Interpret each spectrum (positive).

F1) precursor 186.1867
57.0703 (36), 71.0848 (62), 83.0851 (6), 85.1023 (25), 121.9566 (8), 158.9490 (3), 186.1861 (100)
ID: Fragment formulas: 83.0851 C6H11+, 71.0848 C5H11+, 57.0703 C4H9+. Composition C11H24NO+; not identified further. Estimated probability 1.00. RT 933 s.

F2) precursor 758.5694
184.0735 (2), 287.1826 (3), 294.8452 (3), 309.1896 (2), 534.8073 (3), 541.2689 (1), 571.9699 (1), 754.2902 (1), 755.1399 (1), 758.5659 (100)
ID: Level 3: PC 34:2 | C42H80NO8P | [M+H]+. RT 899 s.

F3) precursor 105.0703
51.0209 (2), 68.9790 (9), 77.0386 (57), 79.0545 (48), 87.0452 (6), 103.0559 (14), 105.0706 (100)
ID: Main product ions: 79.0545 C6H7+, 77.0386 C6H5+. Composition C8H9+; not identified further. Estimated probability 1.00. RT 800 s.

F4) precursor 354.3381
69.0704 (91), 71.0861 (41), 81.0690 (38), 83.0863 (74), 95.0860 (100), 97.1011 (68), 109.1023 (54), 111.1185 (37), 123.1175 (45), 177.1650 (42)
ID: Peaks explained: 95.0860 C7H11+, 69.0704 C5H9+. Composition C22H44NO2+; not identified further. Estimated probability 1.00. RT 958 s.

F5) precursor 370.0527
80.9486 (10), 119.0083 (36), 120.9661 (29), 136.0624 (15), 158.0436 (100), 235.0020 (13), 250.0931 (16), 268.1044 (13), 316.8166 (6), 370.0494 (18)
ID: Fragment formulas: 158.0436 C5H5N5Na+, 119.0083 C2H3N2O4+. Tentative: adenosine 5'-monophosphate (C10H14N5O7P, [M+Na]+), Nc1ncnc2c1ncn2C1OC(COP(=O)(O)O)C(O)C1O, or a close isomer. RT 126 s.

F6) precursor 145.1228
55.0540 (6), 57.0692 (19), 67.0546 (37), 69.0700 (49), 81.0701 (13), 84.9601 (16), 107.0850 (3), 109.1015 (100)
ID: C8H17O2+; most likely C8H16O2 as [M+H]+. No structure assigned. Estimated probability 0.93. RT 568 s.

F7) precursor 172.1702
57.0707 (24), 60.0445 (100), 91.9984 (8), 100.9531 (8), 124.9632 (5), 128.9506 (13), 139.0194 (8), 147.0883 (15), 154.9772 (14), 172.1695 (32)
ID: Peaks explained: 60.0445 C2H6NO+, 57.0707 C4H9+. C10H22NO+; most likely C10H21NO as [M+H]+. No structure assigned. Estimated probability 0.93. RT 841 s.
Chance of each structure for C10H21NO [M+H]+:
  WS-23, CNC(=O)C(C)(C(C)C)C(C)C, p=28%
  N-tert-butyl-N-(2-methylpropyl)acetamide, CC(=O)N(CC(C)C)C(C)(C)C, p=4%
  other, p=68%

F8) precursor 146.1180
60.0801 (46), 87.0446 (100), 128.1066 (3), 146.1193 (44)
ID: Composition C7H16NO2+; not identified further. Estimated probability 1.00. RT 82 s.

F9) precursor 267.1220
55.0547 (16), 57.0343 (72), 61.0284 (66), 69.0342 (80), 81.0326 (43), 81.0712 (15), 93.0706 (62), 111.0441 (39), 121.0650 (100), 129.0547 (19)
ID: Composition C14H19O5+; not identified further. Estimated probability 1.00. RT 802 s.
Chance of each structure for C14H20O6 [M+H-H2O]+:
  Cc1ccc(C2OC(CO)C(O)C(C(O)CO)O2)cc1, p=6%
  Cc1ccc(C2OCC(O)C(C(O)C(O)CO)O2)cc1, p=6%
  other, p=88%

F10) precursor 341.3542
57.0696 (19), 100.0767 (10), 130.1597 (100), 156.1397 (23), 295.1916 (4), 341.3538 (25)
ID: Fragment formulas: 130.1597 C8H20N+, 57.0696 C4H9+. C21H45N2O+; most likely C21H44N2O as [M+H]+. No structure assigned. Estimated probability 0.98. RT 1035 s.
Chance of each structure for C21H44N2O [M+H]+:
  1,1-dibutyl-3-dodecylurea, CCCCCCCCCCCCNC(=O)N(CCCC)CCCC, p=48%
  other, p=52%

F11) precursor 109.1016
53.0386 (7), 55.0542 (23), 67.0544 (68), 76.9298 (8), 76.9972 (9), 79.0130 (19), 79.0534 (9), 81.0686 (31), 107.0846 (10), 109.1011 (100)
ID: Assigned ions: 79.0534 C6H7+, 67.0544 C5H7+, 55.0542 C4H7+, 53.0386 C4H5+. Composition C8H13+; not identified further. Estimated probability 0.99. RT 566 s.

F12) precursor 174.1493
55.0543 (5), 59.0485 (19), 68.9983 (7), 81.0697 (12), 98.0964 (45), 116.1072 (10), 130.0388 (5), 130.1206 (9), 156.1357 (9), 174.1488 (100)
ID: Composition C9H20NO2+; not identified further. Estimated probability 1.00. RT 107 s.
Chance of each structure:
  Triisopropanolamine, CC(O)CN(CC(C)O)CC(C)O as [M+H-H2O]+, p=30%
  1-(2,6-dimethylmorpholin-4-yl)propan-2-ol, CC(O)CN1CC(C)OC(C)C1 as [M+H]+, p=14%
  other, p=56%

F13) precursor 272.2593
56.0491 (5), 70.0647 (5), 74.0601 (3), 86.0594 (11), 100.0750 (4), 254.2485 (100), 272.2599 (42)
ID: Fragments: 254.2485 C16H32NO+, 86.0594 C4H8NO+, 70.0647 C4H8N+. C16H34NO2+; most likely C16H33NO2 as [M+H]+. No structure assigned. Estimated probability 0.78. RT 828 s.
Chance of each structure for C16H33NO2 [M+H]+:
  CCCCCCCCCCCCN1CCOC(O)C1 (in silico), p=11%
  other, p=89%

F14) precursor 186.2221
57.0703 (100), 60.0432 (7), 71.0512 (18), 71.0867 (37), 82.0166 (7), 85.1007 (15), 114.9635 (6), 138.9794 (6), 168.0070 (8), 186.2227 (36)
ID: Composition C12H28N+; not identified further. May be an in-source fragment. Estimated probability 0.91. RT 843 s.

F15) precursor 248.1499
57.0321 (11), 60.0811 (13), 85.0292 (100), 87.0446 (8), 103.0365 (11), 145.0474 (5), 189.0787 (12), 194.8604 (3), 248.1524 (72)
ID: Fragments: 85.0292 C4H5O2+, 60.0811 C3H10N+. Lipid CAR 4:0;O (C11H21NO5, [M+H]+), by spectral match. Only the carbons, unsaturation and extra oxygens of the chain are known. RT 140 s.

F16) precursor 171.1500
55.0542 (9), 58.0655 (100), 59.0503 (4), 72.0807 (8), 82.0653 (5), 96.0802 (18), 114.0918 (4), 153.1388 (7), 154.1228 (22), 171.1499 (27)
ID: Fragment formulas: 154.1228 C9H16NO+, 153.1388 C9H17N2+, 96.0802 C6H10N+, 72.0807 C4H10N+, 58.0655 C3H8N+, 55.0542 C4H7+. C9H19N2O+; most likely C9H18N2O as [M+H]+. No structure assigned. Estimated probability 0.98. RT 148 s.
Chance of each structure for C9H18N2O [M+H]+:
  CC1(C)CC(=NO)CC(C)(C)N1, p=38%
  other, p=62%

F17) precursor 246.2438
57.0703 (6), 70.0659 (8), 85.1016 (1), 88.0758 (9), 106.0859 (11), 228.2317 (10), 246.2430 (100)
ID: Assigned ions: 228.2317 C14H30NO+, 57.0703 C4H9+. Composition C14H32NO2+; not identified further. Estimated probability 1.00. RT 734 s.

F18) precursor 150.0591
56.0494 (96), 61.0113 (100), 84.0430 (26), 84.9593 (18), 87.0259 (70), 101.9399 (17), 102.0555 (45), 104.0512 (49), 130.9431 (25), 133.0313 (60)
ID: Neutral losses: H3N (ammonia) to 133.0313. [M+H]+ of Methionine (C5H11NO2S); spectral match. CSCCC(N)C(=O)O. RT 117 s.

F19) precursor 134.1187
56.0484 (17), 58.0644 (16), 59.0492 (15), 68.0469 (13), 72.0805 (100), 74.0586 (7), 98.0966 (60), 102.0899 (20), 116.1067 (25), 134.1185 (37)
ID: C6H16NO2+; most likely C6H15NO2 as [M+H]+. No structure assigned. Estimated probability 0.98. RT 86 s.

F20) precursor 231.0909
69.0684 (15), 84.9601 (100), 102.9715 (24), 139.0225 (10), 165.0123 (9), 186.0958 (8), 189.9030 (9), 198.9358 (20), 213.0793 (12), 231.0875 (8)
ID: Unassigned. RT 508 s.

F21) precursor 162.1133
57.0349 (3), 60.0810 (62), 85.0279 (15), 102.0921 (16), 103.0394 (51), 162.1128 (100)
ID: Peaks explained: 103.0394 C4H7O3+, 102.0921 C5H12NO+, 85.0279 C4H5O2+, 60.0810 C3H10N+. Composition C7H16NO3+; not identified further. Estimated probability 1.00. RT 77 s.

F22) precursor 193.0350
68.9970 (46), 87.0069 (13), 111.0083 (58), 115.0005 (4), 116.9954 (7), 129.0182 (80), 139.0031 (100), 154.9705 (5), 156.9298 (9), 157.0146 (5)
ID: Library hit: Citric acid; C6H8O7; [M+H]+; O=C(O)CC(O)(CC(=O)O)C(=O)O. RT 144 s.

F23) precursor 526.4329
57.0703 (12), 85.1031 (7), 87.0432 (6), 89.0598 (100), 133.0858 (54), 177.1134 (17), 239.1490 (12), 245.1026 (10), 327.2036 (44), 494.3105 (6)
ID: Fragment formulas: 239.1490 C10H23O6+, 87.0432 C4H7O2+, 57.0703 C4H9+. C27H60NO8+; most likely C27H56O8 as [M+NH4]+. No structure assigned. Estimated probability 0.96. RT 1061 s.
Chance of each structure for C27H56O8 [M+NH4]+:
  CCCCCCCCCCCCCOCCOCCOCCOCCOCCOCCOCCO, p=19%
  CCCCCCCCCCCC(C)OCCOCCOCCOCCOCCOCCOCCO (in silico), p=10%
  other, p=71%

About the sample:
Sample origin: Mus musculus
Acquired on: 6545 Q-TOF LC/MS
Study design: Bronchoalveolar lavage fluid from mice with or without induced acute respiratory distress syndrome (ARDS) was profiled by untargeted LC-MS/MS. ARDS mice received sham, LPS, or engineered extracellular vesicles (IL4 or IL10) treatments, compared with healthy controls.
Sample: latitude and longitude as deposited: 40.00 N, 83.02 W; health: ARDS; material: bronchoalveolar lavage fluid; treatment: ARDS, engineered EVs (IL4); extract: chloroform-methanol-water (1:3:1)
Title: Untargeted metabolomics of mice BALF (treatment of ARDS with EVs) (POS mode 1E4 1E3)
Tags: BALF, Mouse, ARDS, lung inflammation, Extracellular vesicles
